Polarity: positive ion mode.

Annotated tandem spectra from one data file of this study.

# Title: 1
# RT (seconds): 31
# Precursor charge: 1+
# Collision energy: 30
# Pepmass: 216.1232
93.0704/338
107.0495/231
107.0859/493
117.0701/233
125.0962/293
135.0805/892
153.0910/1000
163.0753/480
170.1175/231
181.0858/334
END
Ion formula C10H18NO4+; adduct and structure open. Estimated probability 0.97.
Fragment ions: 93.0704 = C7H9+; 107.0495 = C7H7O+; 107.0859 = C8H11+; 117.0701 = C9H9+ (CH9NO4 lost); 125.0962 = C8H13O+ (C2H5NO3 lost); 135.0805 = C9H11O+ (CH7NO3 lost); 153.0910 = C9H13O2+ (CH5NO2 lost); 163.0753 = C10H11O2+ (2 H2O + NH3 lost); 170.1175 = C9H16NO2+ (CH2O2 lost); 181.0858 = C10H13O3+ (H2O + NH3 lost)

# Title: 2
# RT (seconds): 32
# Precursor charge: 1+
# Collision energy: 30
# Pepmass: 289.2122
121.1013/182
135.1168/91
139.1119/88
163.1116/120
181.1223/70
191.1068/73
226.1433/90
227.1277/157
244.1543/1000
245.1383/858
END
Ion formula C14H29N2O4+; adduct and structure open. Another ion of the same compound would help confirm this. Estimated probability 0.97.
Fragment ions: 121.1013 = C9H13+; 135.1168 = C10H15+; 139.1119 = C9H15O+; 163.1116 = C11H15O+; 181.1223 = C11H17O2+; 244.1543 = C12H22NO4+ (C2H7N lost)

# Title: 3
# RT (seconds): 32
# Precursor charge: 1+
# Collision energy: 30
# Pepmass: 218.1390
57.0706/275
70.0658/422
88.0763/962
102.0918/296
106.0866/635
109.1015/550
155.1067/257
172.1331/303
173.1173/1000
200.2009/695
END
Ion formula C10H20NO4+; adduct and structure open. Estimated probability 1.00.
Fragment ions: 57.0706 = C4H9+; 109.1015 = C8H13+; 155.1067 = C9H15O2+ (CH5NO2 lost); 172.1331 = C9H18NO2+ (CH2O2 lost); 173.1173 = C9H17O3+ (CH3NO lost)

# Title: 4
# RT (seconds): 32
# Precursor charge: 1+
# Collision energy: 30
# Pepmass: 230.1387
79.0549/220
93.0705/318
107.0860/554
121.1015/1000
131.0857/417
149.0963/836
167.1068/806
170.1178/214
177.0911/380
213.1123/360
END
Ion formula C11H20NO4+; adduct and structure open. Estimated probability 0.99.
Fragment ions: 79.0549 = C6H7+; 93.0705 = C7H9+; 107.0860 = C8H11+; 121.1015 = C9H13+; 131.0857 = C10H11+ (CH9NO4 lost); 149.0963 = C10H13O+ (CH7NO3 lost); 167.1068 = C10H15O2+ (CH5NO2 lost); 170.1178 = C9H16NO2+ (C2H4O2 lost); 177.0911 = C11H13O2+ (2 H2O + NH3 lost); 213.1123 = C11H17O4+ (NH3 lost)

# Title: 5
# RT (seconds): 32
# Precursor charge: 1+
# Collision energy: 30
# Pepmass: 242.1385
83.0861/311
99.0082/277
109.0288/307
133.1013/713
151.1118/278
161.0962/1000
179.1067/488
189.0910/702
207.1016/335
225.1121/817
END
Ion formula C12H20NO4+; adduct and structure open. Estimated probability 0.99.
Fragment ions: 83.0861 = C6H11+; 99.0082 = C4H3O3+; 109.0288 = C6H5O2+; 133.1013 = C10H13+; 151.1118 = C10H15O+ (C2H5NO3 lost); 161.0962 = C11H13O+ (CH7NO3 lost); 179.1067 = C11H15O2+ (CH5NO2 lost); 189.0910 = C12H13O2+ (2 H2O + NH3 lost); 207.1016 = C12H15O3+ (H2O + NH3 lost); 225.1121 = C12H17O4+ (NH3 lost)

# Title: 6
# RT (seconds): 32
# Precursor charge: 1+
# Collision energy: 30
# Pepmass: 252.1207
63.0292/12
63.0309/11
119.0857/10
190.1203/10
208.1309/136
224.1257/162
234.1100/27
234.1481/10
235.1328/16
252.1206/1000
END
C11H19NNaO4+; most likely C11H19NO4 as [M+Na]+. No structure assigned. Estimated probability 0.95.
Fragment ions: 119.0857 = C9H11+; 190.1203 = C10H17NNaO+ (CH2O3 lost); 208.1309 = C10H19NNaO2+ (CO2 lost); 224.1257 = C10H19NNaO3+ (CO lost); 234.1100 = C11H17NNaO3+ (H2O lost); 252.1206 = C11H19NNaO4+ (precursor)

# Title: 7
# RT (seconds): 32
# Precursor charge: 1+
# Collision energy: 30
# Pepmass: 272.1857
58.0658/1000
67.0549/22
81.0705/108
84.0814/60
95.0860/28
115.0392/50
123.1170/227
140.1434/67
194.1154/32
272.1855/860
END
Ion formula C14H26NO4+; adduct and structure open. Likely class: Fatty Acyls. Estimated probability 1.00.
Fragment ions: 58.0658 = C3H8N+; 81.0705 = C6H9+; 84.0814 = C5H10N+; 115.0392 = C5H7O3+; 123.1170 = C9H15+; 140.1434 = C9H18N+; 272.1855 = C14H26NO4+ (precursor)

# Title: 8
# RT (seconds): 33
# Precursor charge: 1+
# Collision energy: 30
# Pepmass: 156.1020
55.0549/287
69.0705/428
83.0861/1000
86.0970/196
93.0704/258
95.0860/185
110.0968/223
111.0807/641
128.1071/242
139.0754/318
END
Ion formula C8H14NO2+; adduct and structure open. Estimated probability 1.00.
Fragment ions: 55.0549 = C4H7+; 69.0705 = C5H9+ (C3H5NO2 lost); 83.0861 = C6H11+ (C2H3NO2 lost); 86.0970 = C5H12N+ (C3H2O2 lost); 93.0704 = C7H9+ (CH5NO2 lost); 95.0860 = C7H11+ (CH3NO2 lost); 110.0968 = C7H12N+ (CH2O2 lost); 111.0807 = C7H11O+ (CH3NO lost); 128.1071 = C7H14NO+ (CO lost); 139.0754 = C8H11O2+ (NH3 lost)
